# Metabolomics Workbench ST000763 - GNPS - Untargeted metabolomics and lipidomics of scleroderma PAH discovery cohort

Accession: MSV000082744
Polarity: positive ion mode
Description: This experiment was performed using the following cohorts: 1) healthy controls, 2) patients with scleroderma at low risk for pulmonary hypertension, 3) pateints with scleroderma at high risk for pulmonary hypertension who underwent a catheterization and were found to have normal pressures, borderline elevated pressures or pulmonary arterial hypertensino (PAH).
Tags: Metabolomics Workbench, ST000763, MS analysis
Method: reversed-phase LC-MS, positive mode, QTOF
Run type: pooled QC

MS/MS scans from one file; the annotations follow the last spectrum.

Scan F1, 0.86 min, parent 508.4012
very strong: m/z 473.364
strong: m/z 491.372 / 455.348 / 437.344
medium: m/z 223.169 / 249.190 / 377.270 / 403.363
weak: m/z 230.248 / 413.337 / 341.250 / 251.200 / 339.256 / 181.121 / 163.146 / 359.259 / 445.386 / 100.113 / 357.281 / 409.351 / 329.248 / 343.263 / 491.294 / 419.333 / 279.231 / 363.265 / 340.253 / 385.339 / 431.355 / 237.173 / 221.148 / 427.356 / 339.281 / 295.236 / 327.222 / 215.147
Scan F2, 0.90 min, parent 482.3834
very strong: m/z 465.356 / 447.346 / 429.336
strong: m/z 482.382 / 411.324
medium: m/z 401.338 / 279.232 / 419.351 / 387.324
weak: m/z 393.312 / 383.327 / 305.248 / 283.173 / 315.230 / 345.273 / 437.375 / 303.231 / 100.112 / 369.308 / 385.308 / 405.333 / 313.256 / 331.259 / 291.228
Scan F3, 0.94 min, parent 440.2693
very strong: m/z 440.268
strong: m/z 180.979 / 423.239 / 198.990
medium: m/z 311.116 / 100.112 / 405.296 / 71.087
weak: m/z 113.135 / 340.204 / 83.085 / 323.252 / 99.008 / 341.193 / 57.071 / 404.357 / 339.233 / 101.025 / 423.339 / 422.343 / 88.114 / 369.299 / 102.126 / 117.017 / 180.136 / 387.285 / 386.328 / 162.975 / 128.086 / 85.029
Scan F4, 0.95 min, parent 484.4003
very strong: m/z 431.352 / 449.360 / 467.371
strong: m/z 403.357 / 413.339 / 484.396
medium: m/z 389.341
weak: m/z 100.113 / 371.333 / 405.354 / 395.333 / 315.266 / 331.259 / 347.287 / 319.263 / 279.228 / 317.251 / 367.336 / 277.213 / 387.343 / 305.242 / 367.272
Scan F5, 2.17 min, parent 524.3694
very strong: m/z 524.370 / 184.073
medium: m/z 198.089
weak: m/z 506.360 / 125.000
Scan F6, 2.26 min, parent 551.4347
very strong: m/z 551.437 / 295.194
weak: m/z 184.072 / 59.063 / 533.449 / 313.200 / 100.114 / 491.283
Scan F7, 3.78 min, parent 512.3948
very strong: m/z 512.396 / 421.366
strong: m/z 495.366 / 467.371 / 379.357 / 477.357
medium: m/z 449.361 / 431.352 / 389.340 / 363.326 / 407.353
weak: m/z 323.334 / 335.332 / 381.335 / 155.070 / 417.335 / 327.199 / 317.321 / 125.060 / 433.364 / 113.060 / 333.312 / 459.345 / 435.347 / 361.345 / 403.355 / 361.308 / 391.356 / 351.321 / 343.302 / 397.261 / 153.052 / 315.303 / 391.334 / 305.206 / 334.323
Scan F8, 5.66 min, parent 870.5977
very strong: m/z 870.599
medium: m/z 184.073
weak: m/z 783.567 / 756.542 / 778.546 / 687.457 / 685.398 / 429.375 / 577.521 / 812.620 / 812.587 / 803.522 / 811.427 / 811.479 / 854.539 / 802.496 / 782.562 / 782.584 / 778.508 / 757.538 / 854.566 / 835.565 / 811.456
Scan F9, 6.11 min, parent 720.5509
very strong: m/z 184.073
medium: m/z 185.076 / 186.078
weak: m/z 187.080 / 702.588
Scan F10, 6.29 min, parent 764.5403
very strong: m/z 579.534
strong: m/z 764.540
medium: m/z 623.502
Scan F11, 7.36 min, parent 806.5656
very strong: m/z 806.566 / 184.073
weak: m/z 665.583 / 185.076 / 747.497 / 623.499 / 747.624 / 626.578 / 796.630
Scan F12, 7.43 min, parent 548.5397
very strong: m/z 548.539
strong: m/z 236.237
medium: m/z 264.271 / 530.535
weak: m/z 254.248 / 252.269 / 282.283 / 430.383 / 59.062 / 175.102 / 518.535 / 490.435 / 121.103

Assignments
F1 (508.4012): Ion C30H54NO5+, likely [M+NH4]+ of C30H50O5; structure open.
Peak formulas, by exact mass: m/z 223.169 C14H23O2+ | m/z 230.248 C14H32NO+ | m/z 251.200 C16H27O2+ | m/z 377.270 C23H37O4+ | m/z 419.333 C30H43O+ | m/z 437.344 C30H45O2+ | m/z 473.364 C30H49O4+ | m/z 491.372 C30H51O5+
F2 (482.3834): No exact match. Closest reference: cholestan-6-oxo-3,5-diol (LMST01010126), CC(C)CCCC(C)C1CCC2C3CC(=O)C4(O)CC(O)CCC4(C)C3CCC12C ([M+NH4]+ 436.3785), shifted by +46.0055 (+CH2O2). Likely C28H48O5, observed as [M+NH4]+. The scaffold is a hypothesis.
Peak formulas, by exact mass: m/z 411.324 C28H43O2+ | m/z 419.351 C27H47O3+ | m/z 429.336 C28H45O3+ | m/z 447.346 C28H47O4+ | m/z 465.356 C28H49O5+ | m/z 482.382 precursor
F3 (440.2693): Composition C20H42NO7S+; not identified further. Likely class: Fatty Acyls.
Peak formulas, by exact mass: m/z 83.085 C6H11+ | m/z 99.008 C4H3O3+ | m/z 117.017 C4H5O4+ | m/z 180.979 C4H5O6S+ | m/z 198.990 C4H7O7S+ | m/z 311.116 C12H23O7S+ | m/z 423.239 C20H39O7S+ | m/z 440.268 precursor
F4 (484.4003): Ion formula probably C28H54NO5+.
Peak formulas, by exact mass: m/z 371.333 C26H43O+ | m/z 389.341 C26H45O2+ | m/z 395.333 C28H43O+ | m/z 403.357 C27H47O2+ | m/z 413.339 C28H45O2+ | m/z 431.352 C28H47O3+ | m/z 449.360 C28H49O4+ | m/z 467.371 C28H51O5+ | m/z 484.396 precursor
F5 (524.3694): Composition C26H55NO7P+; not identified further. Likely class: Glycerophospholipids.
Peak formulas, by exact mass: m/z 125.000 C2H6O4P+ | m/z 184.073 C5H15NO4P+ | m/z 198.089 C6H17NO4P+ | m/z 506.360 C26H53NO6P+ | m/z 524.370 precursor
F6 (551.4347): Unknown.
F7 (512.3948): Ion C29H54NO6+, likely [M+NH4]+ of C29H50O6; structure open.
Peak formulas, by exact mass: m/z 113.060 C6H9O2+ | m/z 125.060 C7H9O2+ | m/z 155.070 C8H11O3+ | m/z 317.321 C23H41+ | m/z 335.332 C23H43O+ | m/z 361.308 C24H41O2+ | m/z 361.345 C25H45O+ | m/z 363.326 C24H43O2+ | m/z 379.357 C25H47O2+ | m/z 381.335 C24H45O3+ | m/z 389.340 C26H45O2+ | m/z 391.356 C26H47O2+ | m/z 397.261 C22H37O6+ | m/z 403.355 C27H47O2+ | m/z 407.353 C26H47O3+ | m/z 417.335 C27H45O3+ | m/z 421.366 C27H49O3+ | m/z 431.352 C28H47O3+ | m/z 435.347 C27H47O4+ | m/z 449.361 C28H49O4+ | m/z 459.345 C29H47O4+ | m/z 467.371 C28H51O5+ | m/z 477.357 C29H49O5+ | m/z 495.366 C29H51O6+ | m/z 512.396 precursor
F8 (870.5977): The ion is best explained as C51H85NO8P+.
Peak formulas, by exact mass: m/z 184.073 C5H15NO4P+ | m/z 429.375 C29H49O2+ | m/z 778.546 C45H79O8P+• | m/z 782.584 C48H81NO5P+ | m/z 783.567 C48H80O6P+ | m/z 835.565 C51H80O7P+ | m/z 854.566 C50H81NO8P+ | m/z 870.599 precursor
F9 (720.5509): PC 31:0, C39H78NO8P, [M+H]+; phosphatidylcholine by its class-specific fragments.
Peak formulas, by exact mass: m/z 184.073 C5H15NO4P+
F10 (764.5403): Composition C40H79NO10P+; not identified further. Likely class: Glycerophospholipids.
Peak formulas, by exact mass: m/z 579.534 C37H71O4+ | m/z 623.502 C34H72O7P+ | m/z 764.540 precursor
F11 (806.5656): [M+H]+ of PC 38:6, C46H80NO8P.
Peak formulas, by exact mass: m/z 184.073 C5H15NO4P+ | m/z 747.497 C43H72O8P+ | m/z 806.566 precursor
F12 (548.5397): Composition C36H70NO2+; not identified further. This ion alone may not settle the call.
Peak formulas, by exact mass: m/z 236.237 C16H30N+ | m/z 252.269 C17H34N+ | m/z 254.248 C16H32NO+ | m/z 548.539 precursor
